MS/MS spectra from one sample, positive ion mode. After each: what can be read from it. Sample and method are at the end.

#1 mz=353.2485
81.0698 (17) (C6H9+); 93.0699 (10) (C7H9+); 95.0855 (14) (C7H11+); 105.0699 (13) (C8H9+); 129.0698 (13) (C10H9+); 143.0856 (10) (C11H11+); 155.0854 (12) (C12H11+ loss of C12H22O2); 157.1009 (12) (C12H13+ loss of C12H20O2); 169.1006 (10) (C13H13+ loss of C11H20O2); 170.1087 (11) (C13H14+•); 211.1479 (24) (C16H19+ loss of C8H14O2); 271.1689 (13) (C18H23O2+ loss of C6H10); 335.2373 (15) (C24H31O+ loss of H2O); 353.2472 (100) (C24H33O2+ precursor)
Call: Best ion formula, uncertain: C24H33O2+. May be an in-source fragment. RT 315 s.

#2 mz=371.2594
55.0544 (17); 81.0698 (33) (C6H9+); 93.0699 (32) (C7H9+); 95.0855 (31) (C7H11+); 105.0699 (25) (C8H9+); 107.0858 (27) (C8H11+); 119.0855 (21) (C9H11+); 145.1012 (24) (C11H13+); 157.1013 (18) (C12H13+); 159.1171 (22) (C12H15+); 197.1322 (19) (C15H17+ loss of C9H18O3); 211.1484 (22) (C16H19+ loss of C8H16O3); 353.2470 (73) (C24H33O2+ loss of H2O); 371.2575 (100) (C24H35O3+ precursor)
Call: Level 3: related to the [M+H-H2O]+ ion of Gitoxigenin, CC12CCC(O)CC1CCC1C2CCC2(C)C(C3=CC(=O)OC3)C(O)CC12O, with +CH2 -O (-1.9793 Da). That gives C24H35O3+. Treat the relationship as a lead only. RT 312 s.

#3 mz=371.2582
81.0698 (26) (C6H9+); 93.0698 (23) (C7H9+); 95.0854 (25) (C7H11+); 105.0699 (22) (C8H9+); 107.0855 (24) (C8H11+); 119.0854 (20) (C9H11+); 131.0855 (16) (C10H11+); 145.1013 (19) (C11H13+); 157.1011 (21) (C12H13+); 159.1169 (25) (C12H15+); 211.1483 (20) (C16H19+ loss of C8H16O3); 335.2375 (28) (C24H31O+ loss of 2 H2O); 353.2470 (92) (C24H33O2+ loss of H2O); 371.2576 (100) (C24H35O3+ precursor)
Call: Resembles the [M+H-H2O]+ spectrum of Deoxycholic acid (CC(CCC(=O)O)C1CCC2C3CCC4CC(O)CCC4(C)C3CC(O)C12C, m/z 375.2894); the precursor differs by -H4. That gives C24H35O3+. Treat the relationship as a lead only. RT 320 s.

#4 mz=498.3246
75.0262 (100) (C3H7S+); 92.0529 (19) (C3H10NS+); 98.0600 (12) (C5H8NO+); 107.0854 (10) (C8H11+); 108.0478 (25) (C3H10NOS+); 145.1011 (9) (C11H13+); 209.1325 (11) (C16H17+); 335.2357 (16) (C24H31O+ loss of C3H17NO4S); 398.3060 (17) (C26H40NO2+ loss of CH8O3S); 416.3142 (10) (C26H42NO3+ loss of CH6O2S); 426.2818 (25) (C27H40NOS+ loss of H8O4); 444.2928 (27) (C27H42NO2S+ loss of 3 H2O); 462.3050 (26); 480.3118 (15)
Call: Ion C27H48NO5S+, likely [M+H]+ of C27H47NO5S; structure open. RT 323 s.
Ranked candidates for C27H47NO5S [M+H]+: CSCCNC(=O)CCC(C)C1CCC2C3C(O)C(O)C4CC(O)CCC4(C)C3CC(O)C12C (in silico): 12%; CSCCNC(=O)CCC(C)C1CCC2C3C(O)CC4(O)CC(O)CCC4(C)C3CC(O)C12C (in silico): 4%; something else: 84%

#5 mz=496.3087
81.0700 (18) (C6H9+); 86.0964 (27) (C5H12N+); 98.0601 (38) (C5H8NO+); 104.1072 (19) (C5H14NO+); 108.0478 (81) (C3H10NOS+); 124.0428 (67) (C3H10NO2S+); 184.0735 (37) (C9H12O4+•); 331.0818 (34); 335.2369 (25) (C24H31O+ loss of C3H15NO4S); 414.3000 (66) (C26H40NO3+ loss of CH6O2S); 432.3112 (45) (C26H42NO4+ loss of CH4OS); 460.2888 (48) (C27H42NO3S+ loss of 2 H2O); 478.2979 (89) (C27H44NO4S+ loss of H2O); 496.3070 (100) (C27H46NO5S+ precursor)
Call: The ion is best explained as C27H46NO5S+. RT 316 s.

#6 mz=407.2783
81.0698 (32) (C6H9+); 93.0700 (25) (C7H9+); 95.0854 (36) (C7H11+); 105.0699 (26) (C8H9+); 107.0855 (26) (C8H11+); 119.0855 (20) (C9H11+); 131.0857 (20) (C10H11+); 145.1012 (25) (C11H13+); 157.1012 (22) (C12H13+); 159.1171 (21) (C12H15+); 335.2369 (17) (C24H31O+ loss of H8O4); 353.2467 (100) (C24H33O2+ loss of 3 H2O); 371.2573 (93) (C24H35O3+ loss of 2 H2O); 389.2666 (21)
Call: Ion C24H39O5+, likely [M+H]+ of C24H38O5; structure open. Likely class: Steroids and steroid derivatives. RT 316 s.
Ranked candidates for C24H38O5 [M+H]+: CC(CCC(=O)O)C1CCC2C3C(=O)C(O)C4CC(O)CCC4(C)C3CCC12C: 14%; 3alpha,12beta-Dihydroxy-11-oxo-5beta-cholan-24-oic Acid, CC(CCC(=O)O)C1CCC2C3CCC4CC(O)CCC4(C)C3C(=O)C(O)C12C: 6%; 7-Ketodeoxycholic acid, CC(CCC(=O)O)C1CCC2C3C(=O)CC4CC(O)CCC4(C)C3CC(O)C12C: 4%; CC(CCC(=O)O)C1CCC2C3CCC4CC(O)CCC4(C)C3CC(=O)OC12C: 4%; something else: 72%

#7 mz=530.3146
107.0856 (13) (C8H11+); 124.0427 (100) (C3H10NO2S+); 145.1011 (16) (C11H13+); 159.1168 (16) (C12H15+); 185.1321 (13) (C14H17+); 194.0482 (18) (C6H12NO4S+); 253.1949 (49) (C19H25+); 255.2103 (34) (C19H27+); 271.2053 (22) (C19H27O+); 293.2256 (17); 335.2368 (35) (C24H31O+ loss of C3H17NO6S); 458.2714 (39) (C27H40NO3S+ loss of H8O4); 476.2824 (35) (C27H42NO4S+ loss of 3 H2O); 494.2940 (17) (C27H44NO5S+ loss of 2 H2O)
Call: Ion C27H48NO7S+, likely [M+H]+ of C27H47NO7S; structure open. Likely class: Steroids and steroid derivatives. RT 321 s.

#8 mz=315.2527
55.0544 (15) (C4H7+); 67.0543 (14) (C5H7+); 69.0699 (40) (C5H9+); 79.0542 (15) (C6H7+); 81.0698 (30) (C6H9+); 93.0699 (29) (C7H9+); 95.0856 (17) (C7H11+); 97.0646 (11) (C6H9O+); 97.1012 (19) (C7H13+); 107.0855 (10) (C8H11+); 121.1012 (54) (C9H13+ loss of C9H22O4); 139.1118 (55) (C9H15O+ loss of C9H20O3); 203.1278 (100) (C10H19O4+ loss of C8H16); 259.1902 (39) (C14H27O4+ (piece *OC(=O)CCCCCCCCC(=O)OCCCC))
Call: Neutral formula C18H34O4 ([M+H]+); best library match Dibutyl sebacate, SMILES CCCCOC(=O)CCCCCCCCC(=O)OCCCC. RT 314 s.

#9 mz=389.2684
81.0698 (27) (C6H9+); 93.0698 (30) (C7H9+); 95.0855 (45) (C7H11+); 105.0698 (37) (C8H9+); 107.0854 (35) (C8H11+); 119.0855 (28) (C9H11+); 145.1012 (39) (C11H13+); 157.1009 (31) (C12H13+); 159.1167 (28) (C12H15+); 227.1792 (37) (C17H23+ loss of C7H14O4); 335.2367 (27) (C24H31O+ loss of 3 H2O); 353.2471 (98) (C24H33O2+ loss of 2 H2O); 371.2576 (100) (C24H35O3+ loss of H2O); 389.2697 (35) (C24H37O4+ precursor)
Call: Ion formula C24H37O4+; adduct and structure open. Likely class: Steroids and steroid derivatives. May be an in-source fragment. RT 320 s.

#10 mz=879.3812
72.0807 (9) (C4H10N+); 89.0386 (8) (C7H5+); 117.0336 (32) (C8H5O+); 145.0284 (79) (C9H5O2+); 149.0598 (9) (C9H9O2+); 177.0546 (100) (C10H9O3+); 265.1536 (16) (C14H21N2O3+); 291.1324 (13); 308.0677 (31) (C18H12O5+•); 323.0901 (8); 351.0864 (22); 439.1853 (28) (C24H27N2O6+); 615.2321 (9) (C34H35N2O9+); 703.3339 (54) (C38H47N4O9+ loss of C10H8O3)
Call: Ion C48H55N4O12+, likely [M+H]+ of C48H54N4O12; structure open. RT 322 s.
Ranked candidates for C48H54N4O12 [M+H]+: COc1cc(C=CC(=O)NCCCCNC(=O)C=Cc2cc(OC)c3c(c2)C(C(=O)NCCCCNC(=O)C=Cc2ccc(O)c(OC)c2)C(c2ccc(O)c(OC)c2)O3)ccc1O (in silico): 14%; something else: 86%

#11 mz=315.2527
55.0544 (14) (C4H7+); 67.0542 (14) (C5H7+); 69.0699 (44) (C5H9+); 79.0541 (15) (C6H7+); 81.0698 (33) (C6H9+); 93.0699 (31) (C7H9+); 95.0854 (21) (C7H11+); 97.0647 (16) (C6H9O+); 97.1012 (21) (C7H13+); 121.1012 (55) (C9H13+ loss of C9H22O4); 139.1118 (63) (C9H15O+ loss of C9H20O3); 149.0963 (13) (C10H13O+ loss of C8H22O3); 203.1277 (100) (C10H19O4+ loss of C8H16); 259.1901 (44) (C14H27O4+ (piece *OC(=O)CCCCCCCCC(=O)OCCCC))
Call: [M+H]+, C18H34O4, CCCCOC(=O)CCCCCCCCC(=O)OCCCC, Dibutyl sebacate [level 2]. RT 317 s.

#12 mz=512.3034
81.0700 (15) (C6H9+); 95.0854 (17) (C7H11+); 105.0701 (17) (C8H9+); 124.0427 (100) (C3H10NO2S+); 145.1008 (15) (C11H13+); 253.1948 (57) (C19H25+); 255.2103 (39) (C19H27+); 271.2045 (15) (C19H27O+); 293.2267 (17); 335.2361 (35) (C24H31O+ loss of C3H15NO5S); 458.2720 (27) (C27H40NO3S+ loss of 3 H2O); 476.2820 (30) (C27H42NO4S+ loss of 2 H2O); 494.2947 (19) (C27H44NO5S+ loss of H2O); 512.3062 (27) (C27H46NO6S+ precursor)
Call: Ion formula C27H46NO6S+; adduct and structure open. RT 319 s.

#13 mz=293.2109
67.0542 (23) (C5H7+); 79.0543 (18) (C6H7+); 81.0699 (32) (C6H9+); 93.0699 (20) (C7H9+); 95.0491 (16) (C6H7O+ loss of C12H22O2); 95.0854 (17) (C7H11+ loss of C11H18O3); 101.0597 (100) (C5H9O2+ loss of C13H20O); 105.0699 (15) (C8H9+ loss of C10H20O3); 107.0854 (18) (C8H11+ loss of C10H18O3); 108.0809 (18); 151.1112 (17) (C10H15O+ loss of C8H14O2); 168.1023 (25); 275.2003 (36) (C18H27O2+ loss of H2O); 293.2101 (43) (C18H29O3+ precursor)
Call: Ion formula C18H29O3+; adduct and structure open. RT 317 s.

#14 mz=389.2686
81.0698 (23) (C6H9+); 93.0699 (17) (C7H9+); 95.0854 (60) (C7H11+); 105.0698 (22) (C8H9+); 107.0855 (18) (C8H11+); 131.0856 (20) (C10H11+); 133.1012 (18) (C10H13+); 157.1012 (18) (C12H13+); 159.1167 (17) (C12H15+); 211.1480 (22) (C16H19+ loss of C8H18O4); 335.2367 (28) (C24H31O+ loss of 3 H2O); 353.2468 (100) (C24H33O2+ loss of 2 H2O); 371.2577 (85) (C24H35O3+ loss of H2O); 389.2695 (21) (C24H37O4+ precursor)
Call: Ion formula C24H37O4+; adduct and structure open. May be an in-source fragment. RT 316 s.

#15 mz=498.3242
75.0262 (100) (C3H7S+); 92.0528 (22) (C3H10NS+); 95.0854 (6) (C7H11+); 157.1009 (6) (C12H13+); 174.0948 (6) (C8H16NOS+); 183.1170 (6) (C14H15+); 209.1325 (16) (C16H17+); 317.2261 (10) (C24H29+ loss of C3H19NO5S); 335.2361 (22) (C24H31O+ loss of C3H17NO4S); 353.2470 (7) (C24H33O2+ loss of C3H15NO3S); 426.2815 (37) (C27H40NOS+ loss of H8O4); 444.2927 (30) (C27H42NO2S+ loss of 3 H2O); 462.3034 (9) (C27H44NO3S+ loss of 2 H2O); 480.3119 (7)
Call: Ion C27H48NO5S+, likely [M+H]+ of C27H47NO5S; structure open. RT 319 s.
Ranked candidates for C27H47NO5S [M+H]+: CSCCNC(=O)CCC(C)C1CCC2C3C(O)C(O)C4CC(O)CCC4(C)C3CC(O)C12C (in silico): 14%; CSCCNC(=O)CCC(C)C1CCC2C3C(O)CC4(O)CC(O)CCC4(C)C3CC(O)C12C (in silico): 3%; something else: 83%

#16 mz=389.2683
81.0698 (25) (C6H9+); 93.0698 (23) (C7H9+); 95.0854 (35) (C7H11+); 105.0698 (24) (C8H9+); 107.0854 (24) (C8H11+); 119.0855 (23) (C9H11+); 145.1010 (20) (C11H13+); 147.1168 (19) (C11H15+); 157.1011 (26) (C12H13+); 159.1167 (26) (C12H15+); 335.2364 (31) (C24H31O+ loss of 3 H2O); 353.2470 (93) (C24H33O2+ loss of 2 H2O); 371.2576 (100) (C24H35O3+ loss of H2O); 389.2685 (40) (C24H37O4+ precursor)
Call: Ion formula C24H37O4+; adduct and structure open. May be an in-source fragment. RT 323 s.

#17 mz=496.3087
98.0600 (49) (C5H8NO+); 108.0477 (100) (C3H10NOS+); 184.0734 (16) (C9H12O4+•); 209.1326 (13) (C16H17+); 317.2265 (15) (C24H29+ loss of C3H17NO5S); 335.2367 (20) (C24H31O+ loss of C3H15NO4S); 353.2469 (12) (C24H33O2+ loss of C3H13NO3S); 378.2787 (16) (C26H36NO+ loss of CH10O4S); 396.2891 (29) (C26H38NO2+ loss of CH8O3S); 414.2997 (80) (C26H40NO3+ loss of CH6O2S); 432.3102 (27) (C26H42NO4+ loss of CH4OS); 460.2877 (27) (C27H42NO3S+ loss of 2 H2O); 478.2983 (82) (C27H44NO4S+ loss of H2O); 496.3087 (72) (C27H46NO5S+ precursor)
Call: Ion formula C27H46NO5S+; adduct and structure open. RT 312 s.

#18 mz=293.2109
55.0544 (35) (C4H7+); 67.0543 (55) (C5H7+); 69.0699 (32) (C5H9+); 79.0541 (49) (C6H7+); 81.0698 (67) (C6H9+); 93.0698 (45) (C7H9+); 95.0855 (43) (C7H11+ loss of C11H18O3); 105.0698 (22) (C8H9+ loss of C10H20O3); 107.0854 (30) (C8H11+ loss of C10H18O3); 109.1011 (21) (C8H13+ loss of C10H16O3); 121.1011 (23) (C9H13+ loss of C9H16O3); 133.1011 (18) (C10H13+ loss of C8H16O3); 275.2002 (60) (C18H27O2+ loss of H2O); 293.2108 (100) (C18H29O3+ precursor)
Call: Ion formula C18H29O3+; adduct and structure open. RT 321 s.

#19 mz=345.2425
81.0698 (27) (C6H9+); 93.0698 (26) (C7H9+); 95.0855 (29) (C7H11+); 105.0699 (29) (C8H9+); 107.0855 (27) (C8H11+); 121.1011 (31) (C9H13+); 133.1012 (26) (C10H13+); 145.1012 (27) (C11H13+); 147.1168 (30) (C11H15+ loss of C11H18O3); 159.1168 (45) (C12H15+ loss of C10H18O3); 161.1325 (27) (C12H17+ loss of C10H16O3); 253.1948 (73) (C19H25+ loss of C3H8O3); 327.2315 (100) (C22H31O2+ loss of H2O); 345.2421 (30) (C22H33O3+ precursor)
Call: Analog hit: a known compound | CC1(C(=O)O)CCCC2(C)C1CCC13CC(CCC21)C1(CO)OC31 | [M+H-H2O]+ | delta +28.0313 | +C2H4. Ion formula C22H33O3+. The formula is firmer than the structure. RT 314 s.

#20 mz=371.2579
81.0698 (26) (C6H9+); 93.0698 (22) (C7H9+); 95.0854 (26) (C7H11+); 105.0698 (21) (C8H9+); 107.0855 (20) (C8H11+); 119.0854 (19) (C9H11+); 131.0855 (15) (C10H11+); 133.1012 (15) (C10H13+); 145.1012 (21) (C11H13+); 157.1012 (26) (C12H13+); 159.1168 (25) (C12H15+); 335.2366 (21) (C24H31O+ loss of 2 H2O); 353.2469 (96) (C24H33O2+ loss of H2O); 371.2576 (100) (C24H35O3+ precursor)
Call: Ion formula C24H35O3+; adduct and structure open. May be an in-source fragment. RT 323 s.

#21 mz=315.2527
55.0544 (19) (C4H7+); 67.0542 (19) (C5H7+); 69.0699 (40) (C5H9+); 79.0542 (20) (C6H7+); 81.0698 (39) (C6H9+); 93.0699 (35) (C7H9+); 95.0854 (25) (C7H11+); 97.0647 (17) (C6H9O+); 97.1012 (19) (C7H13+); 107.0855 (15) (C8H11+); 121.1011 (58) (C9H13+ loss of C9H22O4); 139.1117 (56) (C9H15O+ loss of C9H20O3); 203.1276 (100) (C10H19O4+ loss of C8H16); 259.1899 (38) (C14H27O4+ (piece *OC(=O)CCCCCCCCC(=O)OCCCC))
Call: Neutral formula C18H34O4 ([M+H]+); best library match Dibutyl sebacate, SMILES C(CCCCC(=O)OCCCC)CCCC(=O)OCCCC. RT 321 s.

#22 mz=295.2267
55.0545 (57) (C4H7+); 67.0543 (95) (C5H7+); 69.0699 (48) (C5H9+); 79.0541 (57) (C6H7+); 81.0699 (96) (C6H9+); 91.0540 (41) (C7H7+); 93.0698 (83) (C7H9+); 95.0855 (85) (C7H11+); 107.0856 (57) (C8H11+ loss of C10H20O3); 109.1012 (38) (C8H13+ loss of C10H18O3); 121.1011 (58) (C9H13+ loss of C9H18O3); 135.1168 (43) (C10H15+ loss of C8H16O3); 277.2156 (100) (C18H29O2+ loss of H2O); 295.2266 (81) (C18H31O3+ precursor)
Call: Ion formula C18H31O3+; adduct and structure open. RT 318 s.

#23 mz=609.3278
120.0806 (4) (C8H10N+); 124.0757 (24) (C7H10NO+); 136.0757 (4) (C8H10NO+); 138.0914 (7) (C8H12NO+); 164.0705 (10) (C9H10NO2+); 180.1018 (100) (C10H14NO2+); 287.1386 (5) (C16H19N2O3+); 303.1701 (39) (C17H23N2O3+); 484.2432 (12) (C26H34N3O6+ loss of C7H11NO)
Call: Ion C33H45N4O7+, likely [M+H]+ of C33H44N4O7; structure open. RT 319 s.
Ranked candidates for C33H44N4O7 [M+H]+: CCC1=C(C)C(Cc2[nH]c(Cc3[nH]c(CC4NC(=O)C(C)=C4CCO)c(C)c3CCC(=O)O)c(CCC(=O)O)c2C)NC1=O: 30%; CC=C1C(=O)NC(Cc2[nH]c(Cc3[nH]c(=CC4NC(=O)C(C)C4CC)c(=CO)c3CCC(=O)O)c(CCC(=O)O)c2C)C1C: 5%; something else: 65%

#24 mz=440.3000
81.0699 (11) (C6H9+); 93.0698 (14) (C7H9+); 95.0855 (11) (C7H11+); 105.0697 (10) (C8H9+); 107.0855 (10) (C8H11+); 117.0335 (17) (C8H5O+); 131.0855 (10) (C10H11+); 145.0285 (48) (C9H5O2+); 145.1015 (13) (C11H13+); 169.0856 (12) (C9H13O3+); 177.0546 (69) (C10H9O3+); 351.2316 (17) (C24H31O2+ loss of H11NO4); 369.2423 (100) (C24H33O3+ loss of H9NO3); 387.2528 (77) (C24H35O4+ loss of 2 H2O + NH3)
Call: Ion C24H42NO6+, likely [M+NH4]+ of C24H38O6; structure open. Likely class: Steroids and steroid derivatives. RT 320 s.

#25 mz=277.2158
55.0545 (20) (C4H7+); 67.0543 (44) (C5H7+); 69.0699 (19) (C5H9+); 79.0542 (36) (C6H7+ loss of C12H22O2); 81.0698 (44) (C6H9+ loss of C12H20O2); 93.0698 (57) (C7H9+ loss of C11H20O2); 95.0854 (32) (C7H11+ loss of C11H18O2); 105.0697 (17) (C8H9+ loss of C10H20O2); 107.0855 (32) (C8H11+ loss of C10H18O2); 109.1011 (16) (C8H13+ loss of C10H16O2); 121.1012 (47) (C9H13+ loss of C9H16O2); 135.1168 (36) (C10H15+ loss of C8H14O2); 259.2051 (15) (C18H27O+ loss of H2O); 277.2161 (100) (C18H29O2+ precursor)
Call: Ion formula C18H29O2+; adduct and structure open. RT 319 s.

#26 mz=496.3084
75.0263 (100) (C3H7S+); 81.0696 (14) (C6H9+); 92.0529 (15) (C3H10NS+); 93.0699 (13) (C7H9+); 95.0854 (13) (C7H11+); 108.0478 (13) (C3H10NOS+); 159.1170 (12) (C12H15+); 184.0739 (20); 331.0790 (16); 369.2428 (11) (C24H33O3+ loss of C3H13NO2S); 414.2999 (12) (C26H40NO3+ loss of CH6O2S); 460.2865 (25) (C27H42NO3S+ loss of 2 H2O); 478.2983 (48) (C27H44NO4S+ loss of H2O); 496.3087 (76) (C27H46NO5S+ precursor)
Call: Best ion formula, uncertain: C27H46NO5S+. RT 323 s.
Ranked candidates for C27H45NO5S [M+H]+: CC(CCC(=O)NCCS(C)=O)C1CCC2C3C(=O)CC4CC(O)CCC4(C)C3CC(O)C12C: 32%; something else: 68%

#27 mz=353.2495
81.0698 (17) (C6H9+); 93.0699 (14) (C7H9+); 95.0855 (15) (C7H11+); 105.0698 (12) (C8H9+); 107.0858 (11); 119.0857 (11); 143.0853 (13) (C11H11+); 145.1011 (12) (C11H13+); 157.1010 (15) (C12H13+ loss of C9H21FO3); 159.1169 (11); 197.1325 (11) (C12H18FO+ loss of C9H16O2); 211.1483 (15) (C13H20FO+ loss of C8H14O2); 335.2377 (20); 353.2473 (100) (C21H34FO3+ precursor)
Call: Level 3: related to the [M+H]+ ion of Fluoxymesterone, CC1(O)CCC2C3CCC4=CC(=O)CCC4(C)C3(F)C(O)CC21C, with +CH4 (+16.0313 Da). Likely C21H33FO3, observed as [M+H]+. The link is tentative. RT 319 s.

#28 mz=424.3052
81.0698 (31) (C6H9+); 93.0698 (26) (C7H9+); 95.0855 (49) (C7H11+); 105.0698 (27) (C8H9+); 107.0856 (25) (C8H11+); 119.0856 (28) (C9H11+); 121.1011 (23) (C9H13+); 145.1013 (27) (C11H13+); 157.1012 (28) (C12H13+); 335.2362 (37) (C24H31O+ loss of H11NO4); 353.2476 (100) (C24H33O2+ loss of H9NO3); 370.2734 (29) (C24H36NO2+ loss of 3 H2O); 371.2576 (79) (C24H35O3+ loss of 2 H2O + NH3); 389.2693 (24) (C24H37O4+ loss of H2O + NH3)
Call: Ion formula C24H42NO5+; adduct and structure open. RT 318 s.

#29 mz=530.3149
124.0427 (100) (C3H10NO2S+); 145.1011 (17) (C11H13+); 159.1169 (15) (C12H15+); 194.0480 (14) (C6H12NO4S+); 197.1320 (14) (C15H17+); 199.1478 (13) (C15H19+); 253.1949 (42) (C19H25+); 255.2107 (25) (C19H27+); 271.2050 (19) (C19H27O+); 293.2264 (16); 317.2260 (13) (C24H29+); 335.2363 (34) (C24H31O+ loss of C3H17NO6S); 458.2706 (28) (C27H40NO3S+ loss of H8O4); 476.2819 (37) (C27H42NO4S+ loss of 3 H2O)
Call: Ion C27H48NO7S+, likely [M+H]+ of C27H47NO7S; structure open. RT 318 s.

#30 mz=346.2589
55.0545 (23) (C4H7+); 67.0543 (73) (C5H7+); 69.0699 (25) (C5H9+); 79.0542 (25) (C6H7+); 81.0698 (44) (C6H9+); 83.0855 (22) (C6H11+); 93.0698 (31) (C7H9+); 95.0856 (32) (C7H11+); 107.0855 (36) (C8H11+); 109.1012 (64) (C8H13+); 155.1066 (21) (C9H15O2+ loss of C9H21NO3); 173.1173 (100) (C9H17O3+ loss of C9H19NO2); 229.0509 (43); 275.2003 (48) (C18H27O2+ loss of H9NO3)
Call: Ion C18H36NO5+, likely [M+NH4]+ of C18H32O5; structure open. Likely class: Fatty Acyls. RT 321 s.

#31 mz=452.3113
57.0701 (10) (C4H9+); 67.0542 (4) (C5H7+); 71.0854 (7) (C5H11+); 81.0699 (7) (C6H9+); 83.0603 (10) (C4H7N2+); 93.0447 (5) (C5H5N2+); 95.0604 (12) (C5H7N2+); 110.0713 (93) (C5H8N3+); 112.0869 (4) (C5H10N3+); 156.0767 (20) (C6H10N3O2+); 406.3052 (13); 452.3117 (100) (C24H42N3O5+ precursor)
Call: Level 3: related to the [M+H-H2O]+ ion of His-CA, CC(CCC(=O)NC(Cc1c[nH]cn1)C(=O)O)C1CCC2C3C(O)CC4CC(O)CCC4(C)C3CC(O)C12C, with -C6H4 (-76.0313 Da). That gives C24H42N3O5+. The link is tentative. RT 318 s.

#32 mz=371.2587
81.0698 (32) (C6H9+); 93.0699 (22) (C7H9+); 95.0855 (37) (C7H11+); 105.0699 (25) (C8H9+); 107.0855 (21) (C8H11+); 145.1010 (22) (C11H13+); 157.1012 (20) (C12H13+); 159.1170 (21) (C12H15+); 197.1320 (17) (C15H17+ loss of C9H18O3); 211.1482 (32) (C16H19+ loss of C8H16O3); 270.1977 (22); 335.2369 (27) (C24H31O+ loss of 2 H2O); 353.2470 (95) (C24H33O2+ loss of H2O); 371.2571 (100) (C24H35O3+ precursor)
Call: Level 3: related to the [M+H-H2O]+ ion of Gitoxigenin, CC12CCC(O)CC1CCC1C2CCC2(C)C(C3=CC(=O)OC3)C(O)CC12O, with +CH2 -O (-1.9793 Da). That gives C24H35O3+. The link is tentative. Possibly an in-source product of scan 28. RT 316 s.

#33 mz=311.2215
55.0545 (26) (C4H7+); 67.0543 (71) (C5H7+); 69.0699 (35) (C5H9+); 79.0542 (48) (C6H7+); 81.0698 (80) (C6H9+); 91.0640 (28); 93.0699 (51) (C7H9+); 95.0854 (55) (C7H11+); 107.0854 (36) (C8H11+); 109.1011 (33) (C8H13+); 121.1011 (26) (C9H13+ loss of C9H18O4); 133.1009 (22) (C10H13+ loss of C8H18O4); 275.2004 (75) (C18H27O2+ loss of 2 H2O); 293.2109 (100) (C18H29O3+ loss of H2O)
Call: Ion formula C18H31O4+; adduct and structure open. Likely class: Fatty Acyls. RT 324 s.

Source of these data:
Species: Mus musculus
Acquired on: Q Exactive
Study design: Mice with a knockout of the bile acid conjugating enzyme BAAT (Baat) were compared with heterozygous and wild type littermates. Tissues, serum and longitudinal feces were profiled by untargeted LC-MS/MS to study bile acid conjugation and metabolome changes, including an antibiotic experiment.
Material: feces
Extract: 70% methanol
Genotype: Baat knockout
Dataset: BAAT knockout mouse metabolome
